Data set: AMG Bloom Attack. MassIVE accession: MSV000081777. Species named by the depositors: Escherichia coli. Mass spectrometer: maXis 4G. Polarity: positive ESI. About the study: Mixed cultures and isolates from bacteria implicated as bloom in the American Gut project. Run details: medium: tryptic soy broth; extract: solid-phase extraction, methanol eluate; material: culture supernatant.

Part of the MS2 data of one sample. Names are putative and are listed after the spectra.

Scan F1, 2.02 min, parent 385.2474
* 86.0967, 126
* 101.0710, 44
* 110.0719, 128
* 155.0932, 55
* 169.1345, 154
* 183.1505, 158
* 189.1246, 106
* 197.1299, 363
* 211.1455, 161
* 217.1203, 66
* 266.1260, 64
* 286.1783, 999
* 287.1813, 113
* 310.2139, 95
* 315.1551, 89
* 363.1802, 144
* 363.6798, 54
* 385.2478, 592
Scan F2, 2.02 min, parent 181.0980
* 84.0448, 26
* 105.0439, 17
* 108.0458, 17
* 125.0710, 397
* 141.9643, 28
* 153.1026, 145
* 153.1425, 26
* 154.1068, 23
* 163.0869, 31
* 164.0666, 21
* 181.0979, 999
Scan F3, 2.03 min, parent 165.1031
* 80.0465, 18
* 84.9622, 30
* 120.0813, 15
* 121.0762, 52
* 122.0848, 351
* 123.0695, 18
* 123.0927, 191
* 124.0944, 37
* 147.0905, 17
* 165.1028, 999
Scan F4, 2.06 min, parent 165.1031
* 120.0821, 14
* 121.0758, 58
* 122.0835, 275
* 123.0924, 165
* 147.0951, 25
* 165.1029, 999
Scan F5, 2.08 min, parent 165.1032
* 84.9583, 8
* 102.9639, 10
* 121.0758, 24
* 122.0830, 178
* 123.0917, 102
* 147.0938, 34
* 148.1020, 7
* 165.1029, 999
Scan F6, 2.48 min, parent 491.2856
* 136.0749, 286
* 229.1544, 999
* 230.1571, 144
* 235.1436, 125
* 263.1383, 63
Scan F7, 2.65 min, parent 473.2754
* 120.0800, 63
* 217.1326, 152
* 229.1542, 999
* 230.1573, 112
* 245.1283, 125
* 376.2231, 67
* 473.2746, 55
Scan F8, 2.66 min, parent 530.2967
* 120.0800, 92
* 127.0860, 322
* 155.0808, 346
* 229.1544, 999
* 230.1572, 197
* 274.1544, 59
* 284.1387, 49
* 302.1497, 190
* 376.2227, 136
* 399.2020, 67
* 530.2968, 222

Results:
F1 (385.2474): Likely formula C18H32N4O5 ([M+H]+, ion C18H33N4O5+). Likely class: Polypeptides. Estimated probability 0.99.
Peak formulas, by exact mass: 86.0967: C5H12N+ | 101.0710: C4H9N2O+ | 110.0719: C5H8N3+ | 155.0932: C6H11N4O+ | 169.1345: C9H17N2O+ | 183.1505: C10H19N2O+ | 189.1246: C8H17N2O3+ | 197.1299: C10H17N2O2+ | 310.2139: C16H28N3O3+ | 385.2478: precursor
Structure candidates for C18H32N4O5 [M+H]+, most likely first: CC(C)CC(NC(=O)C1CCCN1C(=O)C(N)C(C)C)C(=O)NCC(=O)O (in silico): 15% | CCC(C)C(NC(=O)C1CCCN1C(=O)C(N)C(C)C)C(=O)NCC(=O)O (in silico): 4% | something else: 81%
F2 (181.0980): Composition C9H13N2O2+; not identified further.
Peak formulas, by exact mass: 84.0448: C4H6NO+ | 105.0439: C6H5N2+ | 108.0458: C6H6NO+ | 125.0710: C6H9N2O+ | 153.1026: C8H13N2O+ | 163.0869: C9H11N2O+ | 181.0979: precursor
F3 (165.1031): Likely formula C9H12N2O ([M+H]+, ion C9H13N2O+). Likely class: Diazines.
Peak formulas, by exact mass: 120.0813: C8H10N+ | 121.0762: C7H9N2+ | 123.0927: C7H11N2+ | 147.0905: C9H11N2+ | 165.1028: precursor
F4 (165.1031): Likely formula C9H12N2O ([M+H]+, ion C9H13N2O+). Estimated probability 0.92.
Peak formulas, by exact mass: 120.0821: C8H10N+ | 121.0758: C7H9N2+ | 123.0924: C7H11N2+ | 165.1029: precursor
F5 (165.1032): Likely formula C9H12N2O ([M+H]+, ion C9H13N2O+). Likely class: Diazines.
Peak formulas, by exact mass: 121.0758: C7H9N2+ | 123.0917: C7H11N2+ | 165.1029: precursor
F6 (491.2856): Composition C25H39N4O6+; not identified further. Likely class: Carboxylic acids and derivatives. Estimated probability 0.99.
Peak formulas, by exact mass: 136.0749: C8H10NO+ | 229.1544: C11H21N2O3+ | 235.1436: C13H19N2O2+ | 263.1383: C14H19N2O3+
F7 (473.2754): Likely formula C25H36N4O5 ([M+H]+, ion C25H37N4O5+). Likely class: Polypeptides. Estimated probability 1.00.
Peak formulas, by exact mass: 120.0800: C8H10N+ | 217.1326: C13H17N2O+ | 229.1542: C11H21N2O3+ | 245.1283: C14H17N2O2+ | 376.2231: C20H30N3O4+ | 473.2746: precursor
Structure candidates for C25H36N4O5 [M+H]+, most likely first: CCC(C)C(NC(=O)C1CCCN1C(=O)C(Cc1ccccc1)NC(=O)C1CCCN1)C(=O)O (in silico): 19% | CC(C)CC(NC(=O)C1CCCN1C(=O)C(Cc1ccccc1)NC(=O)C1CCCN1)C(=O)O (in silico): 3% | something else: 78%
F8 (530.2967): Likely formula C27H39N5O6 ([M+H]+, ion C27H40N5O6+). Likely class: Polypeptides. Estimated probability 0.99.
Peak formulas, by exact mass: 120.0800: C8H10N+ | 127.0860: C6H11N2O+ | 155.0808: C7H11N2O2+ | 229.1544: C11H21N2O3+ | 274.1544: C15H20N3O2+ | 284.1387: C16H18N3O2+ | 302.1497: C16H20N3O3+ | 530.2968: precursor
Structure candidates for C27H39N5O6 [M+H]+, most likely first: CCC(C)C(NC(=O)C1CCCN1C(=O)C(Cc1ccccc1)NC(=O)C1CCCN1C(=O)CN)C(=O)O: 49% | CC(C)CC(NC(=O)C1CCCN1C(=O)C(Cc1ccccc1)NC(=O)C1CCCN1C(=O)CN)C(=O)O: 21% | something else: 30%
